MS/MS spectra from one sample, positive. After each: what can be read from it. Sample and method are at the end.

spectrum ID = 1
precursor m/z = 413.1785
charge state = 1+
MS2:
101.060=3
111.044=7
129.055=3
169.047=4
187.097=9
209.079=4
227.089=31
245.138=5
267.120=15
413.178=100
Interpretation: Likely formula C18H30O9 ([M+Na]+, ion C18H30NaO9+). Retention 402 s.
Annotated peaks: m/z 101.060 C5H9O2+; m/z 111.044 C6H7O2+; m/z 129.055 C6H9O3+; m/z 169.047 C6H10NaO4+; m/z 187.097 C9H15O4+; m/z 209.079 C9H14NaO4+; m/z 227.089 C9H16NaO5+; m/z 245.138 C12H21O5+; m/z 267.120 C12H20NaO5+; m/z 413.178 C18H30NaO9+ precursor

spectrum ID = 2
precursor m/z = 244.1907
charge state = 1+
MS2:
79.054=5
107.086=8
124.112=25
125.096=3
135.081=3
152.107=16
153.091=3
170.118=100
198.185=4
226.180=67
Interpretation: Likely formula C13H25NO3 ([M+H]+, ion C13H26NO3+). Likely class: Fatty Acyls. Retention 404 s.
Annotated peaks: m/z 79.054 C6H7+; m/z 107.086 C8H11+; m/z 124.112 C8H14N+; m/z 170.118 C9H16NO2+ (C4H10O lost); m/z 198.185 C12H24NO+ (CH2O2 lost); m/z 226.180 C13H24NO2+ (H2O lost)
Candidates for C13H25NO3 [M+H]+, with the chance of each: 9-(butylamino)-9-oxononanoic acid, CCCCNC(=O)CCCCCCCC(=O)O 0.11; CC(C)CNC(=O)CCCCCCCC(=O)O (in silico) 0.11; something else 0.78

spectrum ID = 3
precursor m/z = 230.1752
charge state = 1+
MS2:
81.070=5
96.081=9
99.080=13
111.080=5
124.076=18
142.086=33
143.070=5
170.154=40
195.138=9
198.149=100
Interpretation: Likely formula C12H23NO3 ([M+H]+, ion C12H24NO3+). Retention 405 s.
Annotated peaks: m/z 81.070 C6H9+; m/z 96.081 C6H10N+; m/z 99.080 C6H11O+; m/z 111.080 C7H11O+; m/z 124.076 C7H10NO+; m/z 142.086 C7H12NO2+ (C5H12O lost); m/z 143.070 C7H11O3+ (C5H13N lost); m/z 170.154 C10H20NO+ (C2H4O2 lost); m/z 195.138 C12H19O2+ (H2O + NH3 lost); m/z 198.149 C11H20NO2+ (CH4O lost)
Candidates for C12H23NO3 [M+H]+, with the chance of each: CC(C)CNC(=O)CCCCCCC(=O)O (in silico) 0.09; 8-(butylamino)-8-oxooctanoic acid, CCCCNC(=O)CCCCCCC(=O)O 0.09; something else 0.82

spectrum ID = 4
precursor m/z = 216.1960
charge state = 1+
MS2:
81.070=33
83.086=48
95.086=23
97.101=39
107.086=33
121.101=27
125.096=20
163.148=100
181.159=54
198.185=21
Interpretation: Composition C12H26NO2+; not identified further. Retention 406 s.
Annotated peaks: m/z 81.070 C6H9+; m/z 83.086 C6H11+; m/z 95.086 C7H11+; m/z 97.101 C7H13+; m/z 107.086 C8H11+; m/z 121.101 C9H13+ (C3H13NO2 lost); m/z 163.148 C12H19+ (2 H2O + NH3 lost); m/z 181.159 C12H21O+ (H2O + NH3 lost); m/z 198.185 C12H24NO+ (H2O lost)

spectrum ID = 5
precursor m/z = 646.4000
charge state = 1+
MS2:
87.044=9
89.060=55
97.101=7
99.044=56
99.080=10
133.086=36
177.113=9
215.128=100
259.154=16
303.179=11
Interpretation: Likely formula C29H56O14 ([M+NH4]+, ion C29H60NO14+). Retention 409 s.
Annotated peaks: m/z 87.044 C4H7O2+; m/z 89.060 C4H9O2+; m/z 97.101 C7H13+; m/z 99.044 C5H7O2+; m/z 99.080 C6H11O+; m/z 133.086 C6H13O3+; m/z 177.113 C8H17O4+; m/z 215.128 C11H19O4+; m/z 259.154 C13H23O5+; m/z 303.179 C15H27O6+
Candidates for C29H56O14 [M+NH4]+, with the chance of each: O=C(O)CCCCCCCC(=O)OCCOCCOCCOCCOCCOCCOCCOCCOCCOCCO (in silico) 0.16; something else 0.84

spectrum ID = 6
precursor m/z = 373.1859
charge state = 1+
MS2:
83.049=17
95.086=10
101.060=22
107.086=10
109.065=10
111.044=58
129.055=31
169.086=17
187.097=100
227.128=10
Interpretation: Composition C18H29O8+; not identified further. Retention 409 s.
Annotated peaks: m/z 83.049 C5H7O+; m/z 95.086 C7H11+; m/z 101.060 C5H9O2+; m/z 107.086 C8H11+; m/z 109.065 C7H9O+; m/z 111.044 C6H7O2+; m/z 129.055 C6H9O3+; m/z 169.086 C9H13O3+; m/z 187.097 C9H15O4+; m/z 227.128 C12H19O4+

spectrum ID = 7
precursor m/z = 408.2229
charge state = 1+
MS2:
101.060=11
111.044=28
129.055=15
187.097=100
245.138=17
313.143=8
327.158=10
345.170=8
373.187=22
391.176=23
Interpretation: Likely formula C18H30O9 ([M+NH4]+, ion C18H34NO9+). Retention 410 s.
Annotated peaks: m/z 101.060 C5H9O2+; m/z 111.044 C6H7O2+; m/z 129.055 C6H9O3+; m/z 187.097 C9H15O4+; m/z 245.138 C12H21O5+; m/z 373.187 C18H29O8+ (H2O + NH3 lost)
Candidates for C18H30O9 [M+NH4]+, with the chance of each: CC(COC(=O)CCCCC(=O)O)OCC(C)OC(=O)CCCCC(=O)O 0.19; CC(COCC(C)OC(=O)CCCCC(=O)O)OC(=O)CCCCC(=O)O (in silico) 0.08; something else 0.73

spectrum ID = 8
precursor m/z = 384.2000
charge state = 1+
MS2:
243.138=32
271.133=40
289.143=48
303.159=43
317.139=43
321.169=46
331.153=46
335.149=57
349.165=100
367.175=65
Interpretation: Likely formula C19H26O7 ([M+NH4]+, ion C19H30NO7+). Retention 410 s.
Annotated peaks: m/z 243.138 C16H19O2+; m/z 271.133 C17H19O3+; m/z 289.143 C17H21O4+ (C2H9NO3 lost); m/z 303.159 C18H23O4+ (CH7NO3 lost); m/z 317.139 C18H21O5+ (CH9NO2 lost); m/z 321.169 C18H25O5+ (CH5NO2 lost); m/z 331.153 C19H23O5+ (2 H2O + NH3 lost); m/z 335.149 C18H23O6+ (CH7NO lost); m/z 349.165 C19H25O6+ (H2O + NH3 lost); m/z 367.175 C19H27O7+ (NH3 lost)

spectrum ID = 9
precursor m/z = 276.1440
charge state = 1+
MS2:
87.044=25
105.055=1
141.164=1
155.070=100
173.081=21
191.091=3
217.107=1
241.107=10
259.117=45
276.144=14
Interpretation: Composition C12H22NO6+; not identified further. Retention 411 s.
Annotated peaks: m/z 87.044 C4H7O2+; m/z 155.070 C8H11O3+; m/z 173.081 C8H13O4+; m/z 241.107 C12H17O5+ (H2O + NH3 lost); m/z 259.117 C12H19O6+ (NH3 lost); m/z 276.144 C12H22NO6+ precursor

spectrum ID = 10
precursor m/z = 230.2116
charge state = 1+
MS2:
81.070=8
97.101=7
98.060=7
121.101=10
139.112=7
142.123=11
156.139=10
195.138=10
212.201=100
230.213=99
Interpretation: Composition C13H28NO2+; not identified further. Retention 412 s.
Annotated peaks: m/z 81.070 C6H9+; m/z 97.101 C7H13+; m/z 98.060 C5H8NO+; m/z 121.101 C9H13+; m/z 142.123 C8H16NO+ (C5H12O lost); m/z 156.139 C9H18NO+ (C4H10O lost); m/z 212.201 C13H26NO+ (H2O lost); m/z 230.213 C13H28NO2+ precursor
Candidates for C13H27NO2 [M+H]+, with the chance of each: CCCCCCC(O)CC(=O)NCC(C)C (in silico) 0.10; 11-hydroxy-N,N-dimethylundecanamide, CN(C)C(=O)CCCCCCCCCCO 0.06; CC(C)CNC(=O)CCCCCCCCO (in silico) 0.03; something else 0.81

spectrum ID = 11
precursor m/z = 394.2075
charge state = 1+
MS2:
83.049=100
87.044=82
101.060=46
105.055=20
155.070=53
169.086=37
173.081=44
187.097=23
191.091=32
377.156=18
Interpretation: Likely formula C17H28O9 ([M+NH4]+, ion C17H32NO9+). Retention 414 s.
Annotated peaks: m/z 83.049 C5H7O+; m/z 87.044 C4H7O2+; m/z 101.060 C5H9O2+; m/z 105.055 C4H9O3+; m/z 155.070 C8H11O3+; m/z 169.086 C9H13O3+; m/z 173.081 C8H13O4+; m/z 187.097 C9H15O4+; m/z 191.091 C8H15O5+
Candidates for C17H28O9 [M+NH4]+, with the chance of each: CCC(O)CC(=O)OC(C)CC(=O)OC(C)CC(=O)OC(C)CC(=O)O (in silico) 0.09; COC(=O)CC(C)OC(=O)CC(C)OC(=O)CC(C)OC(=O)CC(C)O (in silico) 0.03; something else 0.88

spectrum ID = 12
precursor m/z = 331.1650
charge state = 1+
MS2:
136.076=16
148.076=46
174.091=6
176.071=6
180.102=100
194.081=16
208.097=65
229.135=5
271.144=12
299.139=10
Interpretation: Composition C18H23N2O4+; not identified further. Retention 416 s.
Annotated peaks: m/z 136.076 C8H10NO+; m/z 148.076 C9H10NO+; m/z 174.091 C11H12NO+; m/z 176.071 C10H10NO2+; m/z 180.102 C10H14NO2+; m/z 194.081 C10H12NO3+; m/z 208.097 C11H14NO3+; m/z 271.144 C16H19N2O2+ (C2H4O2 lost); m/z 299.139 C17H19N2O3+ (CH4O lost)

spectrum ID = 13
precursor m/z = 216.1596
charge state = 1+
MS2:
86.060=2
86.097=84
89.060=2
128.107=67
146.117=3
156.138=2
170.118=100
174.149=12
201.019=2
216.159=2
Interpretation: C11H21NO3, seen as [M+H]+; assigned to Ethyl 3-(N-butylacetamido)propionate, CCCCN(CCC(=O)OCC)C(C)=O. Likely class: Carboxylic acids and derivatives. Retention 417 s.
Annotated peaks: m/z 86.097 C5H12N+; m/z 128.107 C7H14NO+ from *CN(CCCC)C(C)=O; m/z 170.118 C9H16NO2+ (C2H6O lost); m/z 174.149 C9H20NO2+ (C2H2O lost); m/z 216.159 C11H22NO3+ precursor
Candidates for C11H21NO3 [M+H]+, with the chance of each: Ethyl 3-(N-butylacetamido)propionate, CCCCN(CCC(=O)OCC)C(C)=O 0.96; something else 0.04

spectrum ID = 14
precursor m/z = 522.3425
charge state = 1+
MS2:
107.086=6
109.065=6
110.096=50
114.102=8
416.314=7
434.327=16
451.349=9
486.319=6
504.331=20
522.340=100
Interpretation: Composition C29H48NO7+; not identified further. Retention 418 s.
Annotated peaks: m/z 107.086 C8H11+; m/z 109.065 C7H9O+; m/z 110.096 C7H12N+; m/z 416.314 C26H42NO3+; m/z 434.327 C26H44NO4+ (C3H4O3 lost); m/z 504.331 C29H46NO6+ (H2O lost); m/z 522.340 C29H48NO7+ precursor

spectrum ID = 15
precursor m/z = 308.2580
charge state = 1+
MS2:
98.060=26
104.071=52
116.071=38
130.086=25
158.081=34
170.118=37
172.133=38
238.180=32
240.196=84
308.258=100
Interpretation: Composition C19H34NO2+; not identified further. Retention 420 s.
Annotated peaks: m/z 98.060 C5H8NO+; m/z 104.071 C4H10NO2+; m/z 116.071 C5H10NO2+; m/z 130.086 C6H12NO2+; m/z 170.118 C9H16NO2+; m/z 172.133 C9H18NO2+; m/z 238.180 C14H24NO2+ (C5H10 lost); m/z 240.196 C14H26NO2+ (C5H8 lost); m/z 308.258 C19H34NO2+ precursor

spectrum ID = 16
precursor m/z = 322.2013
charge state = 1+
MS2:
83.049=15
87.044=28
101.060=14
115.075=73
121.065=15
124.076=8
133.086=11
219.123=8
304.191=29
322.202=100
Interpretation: Composition C18H28NO4+; not identified further. Retention 423 s.
Annotated peaks: m/z 83.049 C5H7O+; m/z 87.044 C4H7O2+; m/z 101.060 C5H9O2+; m/z 115.075 C6H11O2+; m/z 121.065 C8H9O+; m/z 124.076 C7H10NO+; m/z 304.191 C18H26NO3+ (H2O lost); m/z 322.202 C18H28NO4+ precursor

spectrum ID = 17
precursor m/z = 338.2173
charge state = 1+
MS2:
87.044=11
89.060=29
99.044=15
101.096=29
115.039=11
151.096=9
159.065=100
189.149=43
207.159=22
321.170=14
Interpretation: Likely formula C15H28O7 ([M+NH4]+, ion C15H32NO7+). Retention 424 s.
Annotated peaks: m/z 87.044 C4H7O2+; m/z 89.060 C4H9O2+; m/z 99.044 C5H7O2+; m/z 101.096 C6H13O+; m/z 115.039 C5H7O3+; m/z 151.096 C6H15O4+; m/z 159.065 C7H11O4+; m/z 189.149 C10H21O3+; m/z 207.159 C10H23O4+
Candidates for C15H28O7 [M+NH4]+, with the chance of each: CCCCOCCOCCOCCOC(=O)CCCC(=O)O (in silico) 0.07; CCCCOCCOCCOCCOC(=O)C(C)OC(C)=O (in silico) 0.04; something else 0.89

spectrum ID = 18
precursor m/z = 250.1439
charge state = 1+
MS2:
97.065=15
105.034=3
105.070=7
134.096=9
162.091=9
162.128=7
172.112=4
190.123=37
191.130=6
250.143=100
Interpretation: Composition C14H20NO3+; not identified further. Retention 424 s.
Annotated peaks: m/z 97.065 C6H9O+; m/z 105.034 C7H5O+; m/z 105.070 C8H9+; m/z 134.096 C9H12N+; m/z 162.091 C10H12NO+ (C4H8O2 lost); m/z 162.128 C11H16N+ (C3H4O3 lost); m/z 172.112 C12H14N+ (C2H6O3 lost); m/z 190.123 C12H16NO+ (C2H4O2 lost); m/z 191.130 C12H17NO+•; m/z 250.143 C14H20NO3+ precursor

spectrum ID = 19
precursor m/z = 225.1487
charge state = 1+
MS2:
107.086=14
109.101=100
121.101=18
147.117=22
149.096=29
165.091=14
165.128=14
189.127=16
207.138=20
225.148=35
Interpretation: Likely formula C13H20O3 ([M+H]+, ion C13H21O3+). Retention 425 s.
Annotated peaks: m/z 107.086 C8H11+; m/z 109.101 C8H13+; m/z 121.101 C9H13+; m/z 147.117 C11H15+ (C2H6O3 lost); m/z 149.096 C10H13O+ (C3H8O2 lost); m/z 165.091 C10H13O2+ (C3H8O lost); m/z 165.128 C11H17O+ (C2H4O2 lost); m/z 189.127 C13H17O+ (2 H2O lost); m/z 207.138 C13H19O2+ (H2O lost); m/z 225.148 C13H21O3+ precursor

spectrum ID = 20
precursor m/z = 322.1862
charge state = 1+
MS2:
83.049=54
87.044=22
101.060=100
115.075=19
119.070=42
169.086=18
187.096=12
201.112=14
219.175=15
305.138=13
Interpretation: Likely formula C14H24O7 ([M+NH4]+, ion C14H28NO7+). Retention 425 s.
Annotated peaks: m/z 83.049 C5H7O+; m/z 87.044 C4H7O2+; m/z 101.060 C5H9O2+; m/z 115.075 C6H11O2+; m/z 119.070 C5H11O3+; m/z 169.086 C9H13O3+; m/z 187.096 C9H15O4+; m/z 201.112 C10H17O4+

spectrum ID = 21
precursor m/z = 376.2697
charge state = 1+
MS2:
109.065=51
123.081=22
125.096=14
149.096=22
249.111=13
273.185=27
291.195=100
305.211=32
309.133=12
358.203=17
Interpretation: Likely formula C19H34O6 ([M+NH4]+, ion C19H38NO6+). Retention 427 s.
Annotated peaks: m/z 109.065 C7H9O+; m/z 123.081 C8H11O+; m/z 125.096 C8H13O+; m/z 149.096 C10H13O+; m/z 273.185 C18H25O2+; m/z 291.195 C18H27O3+ (CH11NO3 lost); m/z 305.211 C19H29O3+ (H9NO3 lost)

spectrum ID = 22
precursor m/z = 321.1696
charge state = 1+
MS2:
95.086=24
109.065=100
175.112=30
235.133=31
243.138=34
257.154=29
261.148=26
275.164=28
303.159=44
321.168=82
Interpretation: Composition C18H25O5+; not identified further. Retention 428 s.
Annotated peaks: m/z 95.086 C7H11+; m/z 109.065 C7H9O+; m/z 175.112 C12H15O+; m/z 235.133 C14H19O3+ (C4H6O2 lost); m/z 243.138 C16H19O2+ (C2H6O3 lost); m/z 257.154 C17H21O2+ (CH2O2 + H2O lost); m/z 261.148 C16H21O3+ (C2H4O2 lost); m/z 275.164 C17H23O3+ (CH2O2 lost); m/z 303.159 C18H23O4+ (H2O lost); m/z 321.168 C18H25O5+ precursor

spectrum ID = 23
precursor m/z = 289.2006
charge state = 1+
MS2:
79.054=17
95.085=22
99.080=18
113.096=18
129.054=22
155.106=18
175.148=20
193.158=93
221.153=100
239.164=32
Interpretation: Likely formula C15H28O5 ([M+H]+, ion C15H29O5+). Retention 429 s.
Annotated peaks: m/z 79.054 C6H7+; m/z 95.085 C7H11+; m/z 99.080 C6H11O+; m/z 113.096 C7H13O+; m/z 129.054 C6H9O3+; m/z 155.106 C9H15O2+; m/z 175.148 C13H19+; m/z 193.158 C13H21O+ (C2H8O4 lost); m/z 221.153 C14H21O2+ (CH8O3 lost); m/z 239.164 C14H23O3+ (CH6O2 lost)

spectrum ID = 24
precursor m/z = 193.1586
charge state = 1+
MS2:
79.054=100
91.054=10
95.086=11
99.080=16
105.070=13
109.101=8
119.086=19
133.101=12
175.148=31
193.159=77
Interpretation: Composition C13H21O+; not identified further. Retention 430 s.
Annotated peaks: m/z 79.054 C6H7+; m/z 91.054 C7H7+; m/z 95.086 C7H11+ (C6H10O lost); m/z 99.080 C6H11O+ (C7H10 lost); m/z 105.070 C8H9+ (C5H12O lost); m/z 109.101 C8H13+ (C5H8O lost); m/z 119.086 C9H11+ (C4H10O lost); m/z 133.101 C10H13+ (C3H8O lost); m/z 175.148 C13H19+ (H2O lost); m/z 193.159 C13H21O+ precursor

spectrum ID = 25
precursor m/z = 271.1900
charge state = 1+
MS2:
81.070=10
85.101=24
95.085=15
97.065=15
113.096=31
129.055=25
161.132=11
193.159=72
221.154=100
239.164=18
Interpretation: Likely formula C15H26O4 ([M+H]+, ion C15H27O4+). Retention 430 s.
Annotated peaks: m/z 81.070 C6H9+; m/z 85.101 C6H13+; m/z 95.085 C7H11+; m/z 97.065 C6H9O+; m/z 113.096 C7H13O+; m/z 129.055 C6H9O3+; m/z 161.132 C12H17+; m/z 193.159 C13H21O+ (C2H6O3 lost); m/z 221.154 C14H21O2+ (CH6O2 lost); m/z 239.164 C14H23O3+ (CH4O lost)

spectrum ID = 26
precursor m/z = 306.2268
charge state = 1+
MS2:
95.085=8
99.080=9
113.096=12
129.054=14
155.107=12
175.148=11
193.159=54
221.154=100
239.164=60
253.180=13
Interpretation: Likely formula C15H28O5 ([M+NH4]+, ion C15H32NO5+). Retention 431 s.
Annotated peaks: m/z 95.085 C7H11+; m/z 99.080 C6H11O+; m/z 113.096 C7H13O+; m/z 129.054 C6H9O3+; m/z 155.107 C9H15O2+; m/z 175.148 C13H19+; m/z 193.159 C13H21O+; m/z 221.154 C14H21O2+ (CH11NO3 lost); m/z 239.164 C14H23O3+ (CH9NO2 lost); m/z 253.180 C15H25O3+ (2 H2O + NH3 lost)

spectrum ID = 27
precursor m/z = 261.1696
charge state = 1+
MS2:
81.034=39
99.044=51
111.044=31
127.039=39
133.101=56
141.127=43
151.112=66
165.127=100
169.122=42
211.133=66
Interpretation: Likely formula C13H24O5 ([M+H]+, ion C13H25O5+). Retention 433 s.
Annotated peaks: m/z 81.034 C5H5O+; m/z 99.044 C5H7O2+; m/z 111.044 C6H7O2+; m/z 127.039 C6H7O3+; m/z 133.101 C10H13+; m/z 141.127 C9H17O+; m/z 151.112 C10H15O+; m/z 165.127 C11H17O+ (C2H8O4 lost); m/z 169.122 C10H17O2+ (C3H8O3 lost); m/z 211.133 C12H19O3+ (CH6O2 lost)

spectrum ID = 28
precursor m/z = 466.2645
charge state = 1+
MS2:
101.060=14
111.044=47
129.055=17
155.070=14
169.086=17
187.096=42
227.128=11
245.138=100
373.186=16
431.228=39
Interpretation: Likely formula C21H36O10 ([M+NH4]+, ion C21H40NO10+). Retention 434 s.
Annotated peaks: m/z 101.060 C5H9O2+; m/z 111.044 C6H7O2+; m/z 129.055 C6H9O3+; m/z 155.070 C8H11O3+; m/z 169.086 C9H13O3+; m/z 187.096 C9H15O4+; m/z 227.128 C12H19O4+; m/z 245.138 C12H21O5+; m/z 373.186 C18H29O8+ (C3H11NO2 lost); m/z 431.228 C21H35O9+ (H2O + NH3 lost)

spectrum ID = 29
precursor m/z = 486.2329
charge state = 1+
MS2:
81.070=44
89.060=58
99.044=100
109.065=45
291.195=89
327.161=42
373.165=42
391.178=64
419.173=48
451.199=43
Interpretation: Composition C23H36NO10+; not identified further. Retention 437 s.
Annotated peaks: m/z 81.070 C6H9+; m/z 89.060 C4H9O2+; m/z 99.044 C5H7O2+; m/z 109.065 C7H9O+; m/z 291.195 C18H27O3+; m/z 373.165 C21H25O6+

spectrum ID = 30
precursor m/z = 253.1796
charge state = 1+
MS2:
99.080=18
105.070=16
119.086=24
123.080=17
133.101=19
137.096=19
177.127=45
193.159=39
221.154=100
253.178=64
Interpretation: No annotation. Retention 437 s.

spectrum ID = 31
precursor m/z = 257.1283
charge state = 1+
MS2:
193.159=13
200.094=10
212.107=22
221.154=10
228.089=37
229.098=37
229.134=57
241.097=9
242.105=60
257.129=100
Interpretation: Composition C15H17N2O2+; not identified further. Retention 439 s.
Annotated peaks: m/z 200.094 C12H12N2O+•; m/z 212.107 C14H14NO+ (CH3NO lost); m/z 228.089 C13H12N2O2+•; m/z 229.098 C13H13N2O2+ (C2H4 lost); m/z 229.134 C14H17N2O+ (CO lost); m/z 241.097 C14H13N2O2+ (CH4 lost); m/z 242.105 C14H14N2O2+•; m/z 257.129 C15H17N2O2+ precursor

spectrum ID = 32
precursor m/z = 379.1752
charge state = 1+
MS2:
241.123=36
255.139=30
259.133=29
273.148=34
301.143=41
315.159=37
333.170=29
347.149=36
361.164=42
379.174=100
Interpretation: Composition C20H27O7+; not identified further. Retention 441 s.
Annotated peaks: m/z 241.123 C16H17O2+; m/z 255.139 C17H19O2+; m/z 259.133 C16H19O3+; m/z 273.148 C17H21O3+; m/z 301.143 C18H21O4+ (C2H6O3 lost); m/z 315.159 C19H23O4+ (CH2O2 + H2O lost); m/z 333.170 C19H25O5+ (CH2O2 lost); m/z 347.149 C19H23O6+ (CH4O lost); m/z 361.164 C20H25O6+ (H2O lost); m/z 379.174 C20H27O7+ precursor

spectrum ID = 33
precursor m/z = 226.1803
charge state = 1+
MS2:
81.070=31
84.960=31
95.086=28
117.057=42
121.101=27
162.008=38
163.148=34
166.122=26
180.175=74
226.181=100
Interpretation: Composition C13H24NO2+; not identified further. Retention 442 s.
Annotated peaks: m/z 81.070 C6H9+; m/z 95.086 C7H11+; m/z 121.101 C9H13+; m/z 163.148 C12H19+ (CH5NO2 lost); m/z 166.122 C10H16NO+ (C3H8O lost); m/z 180.175 C12H22N+ (CH2O2 lost); m/z 226.181 C13H24NO2+ precursor

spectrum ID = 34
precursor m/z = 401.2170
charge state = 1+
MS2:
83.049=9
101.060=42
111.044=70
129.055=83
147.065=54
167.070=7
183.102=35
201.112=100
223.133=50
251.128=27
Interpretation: Composition C20H33O8+; not identified further. Retention 443 s.
Annotated peaks: m/z 83.049 C5H7O+; m/z 101.060 C5H9O2+; m/z 111.044 C6H7O2+; m/z 129.055 C6H9O3+; m/z 147.065 C6H11O4+; m/z 167.070 C9H11O3+; m/z 183.102 C10H15O3+; m/z 201.112 C10H17O4+; m/z 223.133 C13H19O3+; m/z 251.128 C14H19O4+

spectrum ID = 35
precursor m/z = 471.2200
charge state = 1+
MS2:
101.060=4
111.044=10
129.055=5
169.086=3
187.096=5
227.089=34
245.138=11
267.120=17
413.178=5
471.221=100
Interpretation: Likely formula C21H36O10 ([M+Na]+, ion C21H36NaO10+). Retention 444 s.
Annotated peaks: m/z 101.060 C5H9O2+; m/z 111.044 C6H7O2+; m/z 129.055 C6H9O3+; m/z 169.086 C9H13O3+; m/z 187.096 C9H15O4+; m/z 227.089 C9H16NaO5+; m/z 245.138 C12H21O5+; m/z 267.120 C12H20NaO5+; m/z 413.178 C18H30NaO9+ (C3H6O lost); m/z 471.221 C21H36NaO10+ precursor

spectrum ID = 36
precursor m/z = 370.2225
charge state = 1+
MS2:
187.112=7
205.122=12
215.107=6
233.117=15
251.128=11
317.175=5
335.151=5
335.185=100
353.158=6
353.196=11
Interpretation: Likely formula C19H28O6 ([M+NH4]+, ion C19H32NO6+). Retention 444 s.
Annotated peaks: m/z 187.112 C13H15O+; m/z 205.122 C13H17O2+; m/z 251.128 C14H19O4+; m/z 317.175 C19H25O4+ (2 H2O + NH3 lost); m/z 335.185 C19H27O5+ (H2O + NH3 lost); m/z 353.196 C19H29O6+ (NH3 lost)

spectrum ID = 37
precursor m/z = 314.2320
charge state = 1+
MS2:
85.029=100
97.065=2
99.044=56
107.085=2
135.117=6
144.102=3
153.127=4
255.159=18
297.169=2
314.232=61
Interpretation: Level 3: CAR 10:1 | C17H31NO4 | [M+H]+. Retention 445 s.
Annotated peaks: m/z 85.029 C4H5O2+; m/z 99.044 C5H7O2+; m/z 135.117 C10H15+; m/z 255.159 C14H23O4+ (C3H9N lost); m/z 314.232 C17H32NO4+ precursor

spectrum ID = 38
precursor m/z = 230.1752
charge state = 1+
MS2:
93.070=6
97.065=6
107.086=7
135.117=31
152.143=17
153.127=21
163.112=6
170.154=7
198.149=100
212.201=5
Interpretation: Likely formula C12H23NO3 ([M+H]+, ion C12H24NO3+). Retention 445 s.
Annotated peaks: m/z 93.070 C7H9+; m/z 97.065 C6H9O+; m/z 107.086 C8H11+; m/z 135.117 C10H15+ (C2H9NO3 lost); m/z 152.143 C10H18N+ (C2H6O3 lost); m/z 153.127 C10H17O+ (C2H7NO2 lost); m/z 163.112 C11H15O+ (CH9NO2 lost); m/z 170.154 C10H20NO+ (C2H4O2 lost); m/z 198.149 C11H20NO2+ (CH4O lost)

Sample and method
Source given for the study: environmental samples
MS platform: Q Exactive
Setting: coral reef, Moorea
Extract: solid-phase extraction (PPL)
Material: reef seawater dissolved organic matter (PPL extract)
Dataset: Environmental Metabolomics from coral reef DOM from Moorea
